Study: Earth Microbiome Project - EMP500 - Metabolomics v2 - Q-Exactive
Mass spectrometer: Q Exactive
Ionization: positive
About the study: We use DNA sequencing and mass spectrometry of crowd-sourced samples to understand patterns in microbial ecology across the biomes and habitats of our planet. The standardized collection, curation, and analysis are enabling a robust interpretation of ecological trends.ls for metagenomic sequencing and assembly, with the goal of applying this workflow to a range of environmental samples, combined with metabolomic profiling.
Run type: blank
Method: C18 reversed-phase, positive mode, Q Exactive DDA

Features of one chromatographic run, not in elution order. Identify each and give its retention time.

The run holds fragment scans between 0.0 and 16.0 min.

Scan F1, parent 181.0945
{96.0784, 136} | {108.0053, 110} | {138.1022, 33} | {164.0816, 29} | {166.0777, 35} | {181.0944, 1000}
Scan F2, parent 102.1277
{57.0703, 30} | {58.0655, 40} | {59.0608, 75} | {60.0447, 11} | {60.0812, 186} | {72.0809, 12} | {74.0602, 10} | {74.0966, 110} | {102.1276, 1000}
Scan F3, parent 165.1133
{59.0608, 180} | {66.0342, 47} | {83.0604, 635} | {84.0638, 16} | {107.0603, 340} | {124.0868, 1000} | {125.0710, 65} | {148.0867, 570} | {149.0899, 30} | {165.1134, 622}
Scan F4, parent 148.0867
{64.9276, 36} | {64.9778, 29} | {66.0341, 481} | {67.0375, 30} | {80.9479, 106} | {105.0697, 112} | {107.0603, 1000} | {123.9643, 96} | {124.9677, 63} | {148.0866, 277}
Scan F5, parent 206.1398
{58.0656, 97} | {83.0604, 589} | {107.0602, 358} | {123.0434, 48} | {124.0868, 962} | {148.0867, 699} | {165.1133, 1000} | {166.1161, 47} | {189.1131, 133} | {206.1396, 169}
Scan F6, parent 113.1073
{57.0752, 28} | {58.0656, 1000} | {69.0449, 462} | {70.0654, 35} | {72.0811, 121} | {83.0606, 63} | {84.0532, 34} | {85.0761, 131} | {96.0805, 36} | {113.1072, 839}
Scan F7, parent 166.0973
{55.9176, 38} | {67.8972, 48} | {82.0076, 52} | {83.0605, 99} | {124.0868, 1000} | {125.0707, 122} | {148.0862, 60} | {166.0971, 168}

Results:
F1 (181.0945): Likely formula C7H14N2O2 ([M+Na]+, ion C7H14N2NaO2+). Retention time: 13.9 min.
Annotated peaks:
- 96.0784 C4H11NNa+
- 108.0053 C3H3NNaO2+
- 181.0944 precursor
F2 (102.1277): Composition C6H16N+; not identified further. Likely class: Organonitrogen compounds. Retention time: 13.8 min.
Annotated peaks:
- 57.0703 C4H9+
- 58.0655 C3H8N+
- 60.0812 C3H10N+
- 72.0809 C4H10N+
- 74.0966 C4H12N+
- 102.1276 precursor
F3 (165.1133): Composition C8H13N4+; not identified further. Retention time: 13.8 min.
Annotated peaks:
- 59.0608 C2H7N2+
- 66.0342 C4H4N+
- 83.0604 C4H7N2+
- 107.0603 C6H7N2+
- 124.0868 C6H10N3+
- 148.0867 C8H10N3+
- 165.1134 precursor
F4 (148.0867): Composition C8H10N3+; not identified further. Retention time: 13.9 min.
Annotated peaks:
- 66.0341 C4H4N+
- 107.0603 C6H7N2+
- 148.0866 precursor
F5 (206.1398): Composition C10H16N5+; not identified further. Retention time: 13.8 min.
Annotated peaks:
- 58.0656 C3H8N+
- 83.0604 C4H7N2+
- 107.0602 C6H7N2+
- 124.0868 C6H10N3+
- 148.0867 C8H10N3+
- 165.1133 C8H13N4+
- 189.1131 C10H13N4+
- 206.1396 precursor
F6 (113.1073): Likely formula C6H12N2 ([M+H]+, ion C6H13N2+). Likely class: Organonitrogen compounds. Retention time: 13.7 min.
Annotated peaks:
- 58.0656 C3H8N+
- 69.0449 C3H5N2+
- 72.0811 C4H10N+
- 83.0606 C4H7N2+
- 85.0761 C4H9N2+
- 113.1072 precursor
Chance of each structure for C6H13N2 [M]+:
- cyanomethyl-ethyl-dimethylazanium, CC[N+](C)(C)CC#N 15%
- none of these 85%
F7 (166.0973): Likely formula C8H11N3O ([M+H]+, ion C8H12N3O+). Likely class: Organonitrogen compounds. Retention time: 12.4 min.
Annotated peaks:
- 83.0605 C4H7N2+
- 124.0868 C6H10N3+
- 125.0707 C6H9N2O+
- 148.0862 C8H10N3+
- 166.0971 precursor
Chance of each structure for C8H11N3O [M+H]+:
- N-(4,6-dimethylpyrimidin-2-yl)acetamide, CC(=O)Nc1nc(C)cc(C)n1 5%
- N-(2,5-dimethylpyrimidin-4-yl)acetamide, CC(=O)Nc1nc(C)ncc1C (in silico) 5%
- none of these 90%
